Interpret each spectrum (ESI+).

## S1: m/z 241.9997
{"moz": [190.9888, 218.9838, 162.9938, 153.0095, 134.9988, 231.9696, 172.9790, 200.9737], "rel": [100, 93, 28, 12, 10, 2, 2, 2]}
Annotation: Not annotated. Elutes at 93 s.

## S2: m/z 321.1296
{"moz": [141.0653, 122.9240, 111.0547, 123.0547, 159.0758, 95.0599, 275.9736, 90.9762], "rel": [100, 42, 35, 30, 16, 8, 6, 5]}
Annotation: Likely formula C12H20N2O8 ([M+H]+, ion C12H21N2O8+). Elutes at 93 s.
Peak formulas, by exact mass: 159.0758 = C6H11N2O3+; 141.0653 = C6H9N2O2+; 123.0547 = C6H7N2O+; 111.0547 = C5H7N2O+; 95.0599 = C5H7N2+

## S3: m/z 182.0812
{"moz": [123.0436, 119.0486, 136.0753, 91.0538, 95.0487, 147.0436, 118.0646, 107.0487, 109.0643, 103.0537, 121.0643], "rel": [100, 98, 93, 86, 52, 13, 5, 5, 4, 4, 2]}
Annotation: [M+H]+ of Tyrosine (C9H11NO3); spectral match. NC(Cc1ccc(O)cc1)C(=O)O. (Organic acids and derivatives > Carboxylic acids and derivatives). Elutes at 111 s.
Peak formulas, by exact mass: 147.0436 = C9H7O2+; 136.0753 = C8H10NO+ tyrosine immonium; 123.0436 = C7H7O2+; 119.0486 = C8H7O+; 118.0646 = C8H8N+; 103.0537 = C8H7+; 95.0487 = C6H7O+; 91.0538 = C7H7+ benzyl/tropylium

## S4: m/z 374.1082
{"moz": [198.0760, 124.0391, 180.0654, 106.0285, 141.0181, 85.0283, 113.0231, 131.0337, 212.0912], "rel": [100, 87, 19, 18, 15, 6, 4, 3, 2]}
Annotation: Likely formula C15H19NO10 ([M+H]+, ion C15H20NO10+). Likely class: Organooxygen compounds. Elutes at 111 s.
Peak formulas, by exact mass: 198.0760 = C9H12NO4+; 180.0654 = C9H10NO3+; 141.0181 = C6H5O4+; 124.0391 = C6H6NO2+; 113.0231 = C5H5O3+; 106.0285 = C6H4NO+; 85.0283 = C4H5O2+
Possible structures for C15H19NO10 [M+H]+ (probability): O=C(OCC(O)COC1OC(C(=O)O)C(O)C(O)C1O)c1cccnc1 (in silico) (15%); O=C(OCC(CO)OC1OC(C(=O)O)C(O)C(O)C1O)c1cccnc1 (in silico) (6%); none of these (79%)

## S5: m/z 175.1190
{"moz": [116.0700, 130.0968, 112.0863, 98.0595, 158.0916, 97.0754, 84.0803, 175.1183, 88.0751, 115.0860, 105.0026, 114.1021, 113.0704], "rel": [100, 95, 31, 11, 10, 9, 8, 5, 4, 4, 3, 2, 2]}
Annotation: Best structure, with high confidence: Arginine, NC(N)=NCCCC(N)C(=O)O (C6H14N4O2, [M+H]+). Likely class: Carboxylic acids and derivatives. Elutes at 91 s.
Peak formulas, by exact mass: 175.1183 = C6H15N4O2+ precursor; 158.0916 = C6H12N3O2+; 130.0968 = C5H12N3O+; 116.0700 = C5H10NO2+; 112.0863 = C5H10N3+; 98.0595 = C5H8NO+; 97.0754 = C5H9N2+; 84.0803 = C5H10N+
Possible structures for C6H14N4O2 [M+H]+ (probability): Arginine, NC(N)=NCCCC(N)C(=O)O (91%); none of these (9%)

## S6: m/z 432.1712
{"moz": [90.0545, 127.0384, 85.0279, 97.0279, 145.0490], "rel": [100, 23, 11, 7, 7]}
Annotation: Best ion formula, uncertain: C15H30NO13+. Another ion of the same compound would help confirm this. Elutes at 104 s.
Peak formulas, by exact mass: 145.0490 = C6H9O4+; 127.0384 = C6H7O3+; 97.0279 = C5H5O2+; 90.0545 = C3H8NO2+; 85.0279 = C4H5O2+

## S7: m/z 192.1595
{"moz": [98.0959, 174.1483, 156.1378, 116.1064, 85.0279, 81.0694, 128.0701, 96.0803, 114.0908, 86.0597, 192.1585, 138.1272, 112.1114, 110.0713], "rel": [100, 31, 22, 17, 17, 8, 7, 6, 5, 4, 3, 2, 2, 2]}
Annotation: Tentative: Triisopropanolamine (C9H21NO3, [M+H]+), CC(O)CN(CC(C)O)CC(C)O, or a close isomer. Elutes at 110 s.
Peak formulas, by exact mass: 192.1585 = C9H22NO3+ precursor; 174.1483 = C9H20NO2+; 156.1378 = C9H18NO+; 138.1272 = C9H16N+; 116.1064 = C6H14NO+; 114.0908 = C6H12NO+; 98.0959 = C6H12N+; 96.0803 = C6H10N+; 81.0694 = C6H9+

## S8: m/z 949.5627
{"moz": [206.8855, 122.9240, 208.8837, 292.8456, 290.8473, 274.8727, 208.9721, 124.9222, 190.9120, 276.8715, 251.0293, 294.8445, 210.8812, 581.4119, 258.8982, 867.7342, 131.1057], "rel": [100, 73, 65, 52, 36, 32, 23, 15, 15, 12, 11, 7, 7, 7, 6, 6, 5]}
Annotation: No annotation. Elutes at 98 s.

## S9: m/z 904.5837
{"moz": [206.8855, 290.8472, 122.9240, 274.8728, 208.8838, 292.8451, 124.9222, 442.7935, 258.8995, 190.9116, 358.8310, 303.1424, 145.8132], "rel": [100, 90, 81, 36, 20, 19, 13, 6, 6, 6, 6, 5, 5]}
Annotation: Unknown. Elutes at 97 s.

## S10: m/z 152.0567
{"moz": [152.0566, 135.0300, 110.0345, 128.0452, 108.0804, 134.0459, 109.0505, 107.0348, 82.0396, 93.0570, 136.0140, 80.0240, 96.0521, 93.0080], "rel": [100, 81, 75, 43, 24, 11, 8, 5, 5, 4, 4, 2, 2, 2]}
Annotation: [M+H]+, C5H5N5O, N=c1nc(O)c2nc[nH]c2[nH]1, guanine [level 2]. Class: Imidazopyrimidines. Elutes at 111 s.
Peak formulas, by exact mass: 152.0566 = C5H6N5O+ precursor; 135.0300 = C5H3N4O+; 134.0459 = C5H4N5+; 110.0345 = C4H4N3O+; 109.0505 = C4H5N4+

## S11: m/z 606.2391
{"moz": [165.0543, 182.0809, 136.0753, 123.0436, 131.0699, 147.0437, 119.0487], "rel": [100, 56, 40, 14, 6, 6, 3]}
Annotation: Best ion formula, uncertain: C26H40NO15+. Elutes at 112 s.
Peak formulas, by exact mass: 182.0809 = C9H12NO3+; 165.0543 = C9H9O3+; 147.0437 = C9H7O2+; 136.0753 = C8H10NO+; 131.0699 = C6H11O3+; 123.0436 = C7H7O2+

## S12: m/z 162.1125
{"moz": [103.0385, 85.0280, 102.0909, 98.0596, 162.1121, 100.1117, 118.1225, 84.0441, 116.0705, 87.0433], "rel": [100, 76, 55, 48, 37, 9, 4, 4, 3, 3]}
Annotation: The ion is C7H16NO3+. Elutes at 107 s.
Peak formulas, by exact mass: 162.1121 = C7H16NO3+ precursor; 103.0385 = C4H7O3+; 102.0909 = C5H12NO+; 100.1117 = C6H14N+; 98.0596 = C5H8NO+; 85.0280 = C4H5O2+

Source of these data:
Species: Sorghum bicolor
Acquired on: Orbitrap Fusion
Preparation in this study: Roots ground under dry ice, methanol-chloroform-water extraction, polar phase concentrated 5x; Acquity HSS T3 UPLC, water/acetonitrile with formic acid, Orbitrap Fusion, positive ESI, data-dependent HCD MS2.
Strain: accession PI29
Method: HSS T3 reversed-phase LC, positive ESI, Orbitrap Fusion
Material: root
Study: Sorghum Root Metabolomics
Accession: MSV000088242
